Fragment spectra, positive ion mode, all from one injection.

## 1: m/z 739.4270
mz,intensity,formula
85.0289,21,C4H5O2+
97.0288,5,C5H5O2+
109.0287,2,
113.0601,2,
127.0393,12,C6H7O3+
145.0497,17,C6H9O4+
147.1169,7,C11H15+
163.0597,4,
255.2106,100,C19H27+
273.2216,23,C19H29O+
334.8802,5,
334.9199,4,
335.1992,2,
397.3090,4,C27H41O2+
415.3241,3,
435.2763,5,C25H39O6+
552.3026,2,
739.4256,22,C39H63O13+ precursor
Assignment: Composition C39H63O13+; not identified further. Likely class: Steroids and steroid derivatives. tR 433 s.

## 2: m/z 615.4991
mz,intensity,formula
67.0552,10,C5H7+
81.0705,19,C6H9+
83.0861,9,C6H11+
95.0859,20,C7H11+
107.0856,8,C8H11+
109.1015,16,C8H13+
121.1010,11,C9H13+
123.1165,9,C9H15+
135.1171,10,C10H15+
161.1323,8,C12H17+
259.2052,10,C18H27O+
261.2209,17,C18H29O+
334.8779,11,
334.9145,9,
335.2583,13,C21H35O3+
337.2737,20,C21H37O3+
597.4867,17,C39H65O4+
615.4990,100,C39H67O5+ precursor
Assignment: Likely formula C39H66O5 ([M+H]+, ion C39H67O5+). tR 447 s.

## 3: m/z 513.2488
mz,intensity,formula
69.0343,4,
85.0289,3,
87.0447,4,C4H7O2+
97.0289,3,
115.0393,6,C5H7O3+
133.0496,3,
139.0390,4,
151.0391,5,C8H7O3+
157.1017,3,
199.1480,6,C15H19+
209.1326,3,
211.1479,5,C16H19+
225.1637,3,
345.1849,14,C24H25O2+
351.1950,8,C23H27O3+
363.1960,14,C24H27O3+
381.2059,100,C24H29O4+
513.2491,14,C29H37O8+ precursor
Assignment: Composition C29H37O8+; not identified further. tR 397 s.

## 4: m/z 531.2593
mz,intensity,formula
69.0342,8,C4H5O+
87.0446,12,C4H7O2+
97.0289,10,C5H5O2+
115.0393,18,C5H7O3+
133.0496,8,C5H9O4+
141.0700,5,C11H9+
145.1013,6,C11H13+
151.0390,11,C8H7O3+
211.1482,5,C16H19+
225.1638,12,C17H21+
237.1636,6,C18H21+
249.1636,10,C19H21+
268.1821,15,C19H24O+•
333.1848,6,C23H25O2+
345.1848,13,
351.1953,8,C23H27O3+
363.1954,30,C24H27O3+
381.2058,100,C24H29O4+
Assignment: Composition C29H39O9+; not identified further. Likely class: Steroids and steroid derivatives. tR 397 s.

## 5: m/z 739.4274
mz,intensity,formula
85.0290,25,C4H5O2+
97.0289,7,C5H5O2+
113.0599,4,C6H9O2+
127.0391,11,C6H7O3+
145.0495,21,C6H9O4+
147.1168,4,C11H15+
163.0599,5,C6H11O5+
255.2107,100,C19H27+
273.2216,25,C19H29O+
334.8686,3,
334.9043,11,
397.3098,6,C27H41O2+
415.3238,4,
435.2737,4,C25H39O6+
462.4850,4,
582.9052,3,
670.5358,3,
739.4276,25,C39H63O13+ precursor
Assignment: Composition C39H63O13+; not identified further. Likely class: Steroids and steroid derivatives. tR 432 s.

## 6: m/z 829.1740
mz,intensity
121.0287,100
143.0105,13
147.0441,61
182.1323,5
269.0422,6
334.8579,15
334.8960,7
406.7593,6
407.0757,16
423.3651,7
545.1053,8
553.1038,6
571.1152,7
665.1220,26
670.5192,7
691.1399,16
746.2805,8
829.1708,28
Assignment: No confident match or formula. tR 403 s.

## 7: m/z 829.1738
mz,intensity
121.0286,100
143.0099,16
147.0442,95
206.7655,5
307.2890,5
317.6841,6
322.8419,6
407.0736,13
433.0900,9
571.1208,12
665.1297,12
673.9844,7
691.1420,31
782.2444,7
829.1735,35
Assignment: Not annotated. tR 399 s.

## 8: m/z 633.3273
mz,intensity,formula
69.0342,25,C4H5O+
85.0290,17,C4H5O2+
87.0446,34,C4H7O2+
97.0288,31,C5H5O2+
115.0393,47,C5H7O3+
133.0496,28,C5H9O4+
157.1012,21,C12H13+
159.1168,23,C12H15+
333.1847,46,C23H25O2+
335.2007,13,C23H27O2+
345.1849,75,C24H25O2+
351.1959,25,C23H27O3+
363.1952,69,C24H27O3+
381.2060,40,C24H29O4+
409.2002,14,C25H29O5+
483.2741,100,C29H39O6+
501.2841,32,C29H41O7+
633.3268,63,C34H49O11+ precursor
Assignment: Composition C34H49O11+; not identified further. Likely class: Steroids and steroid derivatives. tR 404 s.

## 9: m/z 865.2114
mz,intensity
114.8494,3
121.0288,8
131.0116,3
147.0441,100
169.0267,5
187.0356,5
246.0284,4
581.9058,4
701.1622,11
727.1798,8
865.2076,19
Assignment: No annotation. tR 441 s.

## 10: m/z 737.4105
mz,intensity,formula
83.0496,11,C5H7O+
85.0290,25,C4H5O2+
97.0289,9,C5H5O2+
111.0442,30,C6H7O2+
127.0389,13,C6H7O3+
145.0495,24,C6H9O4+
255.2106,100,C19H27+
273.2212,26,C19H29O+
293.7057,7,
334.8528,13,
342.9698,7,
377.2768,8,
395.2934,12,C27H39O2+
413.3018,9,
460.9582,7,
488.2741,7,
670.5237,9,
737.4136,58,C39H61O13+ precursor
Assignment: Composition C39H61O13+; not identified further. Likely class: Steroids and steroid derivatives. tR 398 s.

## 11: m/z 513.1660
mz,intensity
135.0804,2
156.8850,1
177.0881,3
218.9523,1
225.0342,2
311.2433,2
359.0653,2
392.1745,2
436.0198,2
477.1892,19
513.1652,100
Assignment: Unassigned. tR 448 s.

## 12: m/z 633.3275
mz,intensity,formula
69.0342,21,C4H5O+
85.0290,21,C4H5O2+
87.0445,41,C4H7O2+
97.0289,34,C5H5O2+
115.0392,50,C5H7O3+
133.0496,27,C5H9O4+
143.0858,19,C11H11+
157.1012,23,C12H13+
159.1171,24,C12H15+
333.1849,62,C23H25O2+
345.1844,86,C24H25O2+
351.1954,38,C23H27O3+
363.1953,100,C24H27O3+
381.2058,40,C24H29O4+
409.2021,55,C25H29O5+
427.2121,41,C25H31O6+
483.2741,69,C29H39O6+
633.3251,77,C34H49O11+ precursor
Assignment: Composition C34H49O11+; not identified further. Likely class: Steroids and steroid derivatives. tR 424 s.

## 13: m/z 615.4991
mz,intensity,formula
67.0549,10,C5H7+
69.0705,9,C5H9+
81.0706,22,C6H9+
83.0860,8,C6H11+
93.0704,7,C7H9+
95.0859,15,C7H11+
109.1015,13,C8H13+
121.1014,13,C9H13+
133.1011,8,C10H13+
135.1168,8,C10H15+
149.1328,8,C11H17+
259.2057,8,C18H27O+
261.2209,17,C18H29O+
335.2565,14,C21H35O3+
337.2737,23,C21H37O3+
523.4528,7,C36H59O2+
597.4877,16,C39H65O4+
615.4974,100,C39H67O5+ precursor
Assignment: Likely formula C39H66O5 ([M+H]+, ion C39H67O5+). tR 448 s.

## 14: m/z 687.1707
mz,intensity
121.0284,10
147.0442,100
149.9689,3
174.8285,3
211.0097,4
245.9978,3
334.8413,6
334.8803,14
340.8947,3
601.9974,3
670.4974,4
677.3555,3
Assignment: Not annotated. tR 419 s.

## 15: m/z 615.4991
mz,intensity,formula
67.0549,7,C5H7+
81.0706,15,C6H9+
95.0861,17,C7H11+
109.1016,14,C8H13+
121.1013,10,C9H13+
123.1170,9,C9H15+
133.1014,8,C10H13+
135.1170,8,C10H15+
145.1011,7,C11H13+
147.1170,7,C11H15+
149.1325,7,C11H17+
261.2210,20,C18H29O+
335.2579,18,C21H35O3+
337.2734,30,C21H37O3+
339.2896,8,C21H39O3+
523.4526,7,C36H59O2+
597.4885,14,C39H65O4+
615.4982,100,C39H67O5+ precursor
Assignment: Composition C39H67O5+; not identified further. tR 451 s.

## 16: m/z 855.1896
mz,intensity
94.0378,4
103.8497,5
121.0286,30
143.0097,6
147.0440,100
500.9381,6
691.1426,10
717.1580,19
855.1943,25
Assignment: No annotation. tR 407 s.

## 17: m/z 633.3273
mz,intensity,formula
69.0342,19,C4H5O+
85.0289,16,C4H5O2+
87.0446,28,C4H7O2+
97.0287,32,C5H5O2+
115.0391,44,C5H7O3+
133.0495,24,C5H9O4+
157.1012,14,C12H13+
159.1163,20,C12H15+
333.1847,50,C23H25O2+
335.1999,13,C23H27O2+
345.1846,82,C24H25O2+
351.1953,25,C23H27O3+
363.1952,72,C24H27O3+
381.2055,43,C24H29O4+
409.1992,16,C25H29O5+
483.2740,100,C29H39O6+
501.2862,34,C29H41O7+
633.3266,76,C34H49O11+ precursor
Assignment: Composition C34H49O11+; not identified further. tR 405 s.

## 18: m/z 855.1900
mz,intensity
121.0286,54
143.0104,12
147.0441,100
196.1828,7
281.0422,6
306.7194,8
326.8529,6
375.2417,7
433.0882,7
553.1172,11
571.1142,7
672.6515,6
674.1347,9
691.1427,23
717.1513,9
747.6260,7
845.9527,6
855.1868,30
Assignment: Not annotated. tR 417 s.

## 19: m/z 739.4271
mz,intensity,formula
58.9716,5,
63.9321,4,
82.8714,6,
82.9180,7,
85.0290,26,C4H5O2+
113.0603,6,C6H9O2+
145.0496,27,C6H9O4+
163.0600,6,C6H11O5+
255.2108,100,C19H27+
273.2212,26,C19H29O+
334.8893,25,
415.3190,8,C27H43O3+
739.4233,18,C39H63O13+ precursor
Assignment: Composition C39H63O13+; not identified further. Likely class: Steroids and steroid derivatives. tR 433 s.

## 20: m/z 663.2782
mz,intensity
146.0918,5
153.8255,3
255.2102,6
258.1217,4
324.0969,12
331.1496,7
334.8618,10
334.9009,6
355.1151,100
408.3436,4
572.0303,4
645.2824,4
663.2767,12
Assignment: No annotation. tR 420 s.

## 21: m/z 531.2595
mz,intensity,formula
69.0343,11,C4H5O+
87.0446,8,C4H7O2+
97.0291,15,C5H5O2+
115.0392,13,C5H7O3+
117.0701,7,C9H9+
133.0494,7,C5H9O4+
145.1013,7,C11H13+
151.0385,14,C8H7O3+
177.0887,10,
207.0983,7,
223.1300,8,
225.1636,11,C17H21+
249.1631,7,C19H21+
268.1815,11,C19H24O+•
333.1859,7,C23H25O2+
345.1842,11,
363.1955,33,C24H27O3+
381.2059,100,C24H29O4+
Assignment: Composition C29H39O9+; not identified further. tR 396 s.

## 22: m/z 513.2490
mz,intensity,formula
69.0342,5,C4H5O+
85.0289,3,
87.0446,4,
97.0287,6,C5H5O2+
115.0394,5,C5H7O3+
133.0497,3,
139.0389,5,C7H7O3+
151.0392,6,C8H7O3+
157.1010,4,
199.1482,6,C15H19+
211.1485,4,C16H19+
225.1636,4,
317.1906,3,
345.1854,13,C24H25O2+
351.1960,6,C23H27O3+
363.1960,17,C24H27O3+
381.2057,100,C24H29O4+
513.2480,14,C29H37O8+ precursor
Assignment: Composition C29H37O8+; not identified further. tR 397 s.

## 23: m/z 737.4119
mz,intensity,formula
83.0497,11,C5H7O+
85.0291,44,C4H5O2+
85.0338,8,
97.0285,8,C5H5O2+
111.0444,48,C6H7O2+
127.0391,17,C6H7O3+
145.0496,23,C6H9O4+
147.1170,13,C11H15+
216.7525,7,
255.2108,100,C19H27+
273.2216,34,C19H29O+
317.8015,7,
334.7811,16,
334.8208,15,
395.2973,11,
413.3041,16,C27H41O3+
670.5338,9,
737.4100,92,C39H61O13+ precursor
Assignment: Composition C39H61O13+; not identified further. Likely class: Steroids and steroid derivatives. tR 401 s.

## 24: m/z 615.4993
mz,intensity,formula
67.0551,7,C5H7+
69.0705,8,C5H9+
81.0705,13,C6H9+
83.0859,7,C6H11+
93.0703,7,C7H9+
95.0860,15,C7H11+
109.1016,14,C8H13+
121.1013,7,C9H13+
135.1172,8,C10H15+
137.1330,7,C10H17+
147.1170,8,C11H15+
149.1324,7,C11H17+
161.1323,8,C12H17+
261.2213,15,C18H29O+
335.2591,12,C21H35O3+
337.2728,20,C21H37O3+
597.4904,11,C39H65O4+
615.4983,100,C39H67O5+ precursor
Assignment: Likely formula C39H66O5 ([M+H]+, ion C39H67O5+). tR 449 s.

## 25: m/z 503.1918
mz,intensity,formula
82.9201,5,
82.9799,5,
85.0290,10,C4H5O2+
137.0598,100,C8H9O2+
161.0599,17,C10H9O2+
169.9764,5,
175.0755,41,C11H11O2+
187.0752,12,C12H11O2+
199.0759,9,C13H11O2+
251.1063,10,C17H15O2+
263.1055,8,C18H15O2+
279.1009,24,C18H15O3+
291.1004,22,C19H15O3+
299.0610,8,
311.1277,43,C19H19O4+
323.1278,28,C20H19O4+
334.8214,5,
334.8569,24,
Assignment: Composition C26H31O10+; not identified further. tR 395 s.

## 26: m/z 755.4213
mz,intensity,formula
85.0290,22,C4H5O2+
97.0290,6,C5H5O2+
127.0389,12,C6H7O3+
145.0495,21,C6H9O4+
147.1171,4,C11H15+
163.0605,4,
255.2107,100,C19H27+
273.2207,22,C19H29O+
334.8394,2,
334.8719,3,
386.7597,2,
413.3062,4,
435.2719,5,
669.3364,2,
746.1727,3,
Assignment: Composition C39H63O14+; not identified further. tR 399 s.

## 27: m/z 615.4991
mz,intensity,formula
81.0706,13,C6H9+
93.0703,8,C7H9+
95.0860,16,C7H11+
107.0858,7,C8H11+
109.1015,15,C8H13+
121.1013,11,C9H13+
123.1170,8,C9H15+
133.1011,8,C10H13+
135.1171,8,C10H15+
147.1171,10,C11H15+
149.1325,9,C11H17+
161.1329,8,C12H17+
261.2212,16,C18H29O+
335.2568,16,C21H35O3+
337.2746,23,C21H37O3+
523.4510,9,C36H59O2+
597.4856,17,C39H65O4+
615.4984,100,C39H67O5+ precursor
Assignment: Likely formula C39H66O5 ([M+H]+, ion C39H67O5+). tR 450 s.

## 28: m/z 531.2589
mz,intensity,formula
69.0342,6,C4H5O+
85.0290,6,C4H5O2+
87.0447,10,C4H7O2+
97.0290,9,C5H5O2+
115.0392,15,C5H7O3+
117.0700,7,C9H9+
133.0495,11,C5H9O4+
151.0390,10,C8H7O3+
177.0888,8,
225.1641,9,C17H21+
249.1636,7,C19H21+
268.1819,14,C19H24O+•
333.1833,8,C23H25O2+
345.1851,13,
351.1954,7,C23H27O3+
363.1956,37,C24H27O3+
381.2060,100,C24H29O4+
531.2603,7,C29H39O9+ precursor
Assignment: Composition C29H39O9+; not identified further. tR 398 s.

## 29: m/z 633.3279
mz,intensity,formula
69.0343,26,C4H5O+
85.0290,26,C4H5O2+
87.0446,34,C4H7O2+
97.0289,33,C5H5O2+
115.0393,49,C5H7O3+
117.0704,19,C9H9+
133.0496,30,C5H9O4+
157.1015,17,C12H13+
159.1170,21,C12H15+
333.1846,76,C23H25O2+
345.1852,93,C24H25O2+
351.1959,38,C23H27O3+
363.1955,100,C24H27O3+
381.2061,48,C24H29O4+
409.2011,69,C25H29O5+
427.2126,37,C25H31O6+
483.2737,87,C29H39O6+
633.3278,62,C34H49O11+ precursor
Assignment: Composition C34H49O11+; not identified further. tR 423 s.

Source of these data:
Organism or sample type: Gaultheria procumbens
Mass spectrometer: Orbitrap Fusion
Run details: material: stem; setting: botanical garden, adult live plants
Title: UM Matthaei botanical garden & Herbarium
Keywords: Plant peptides
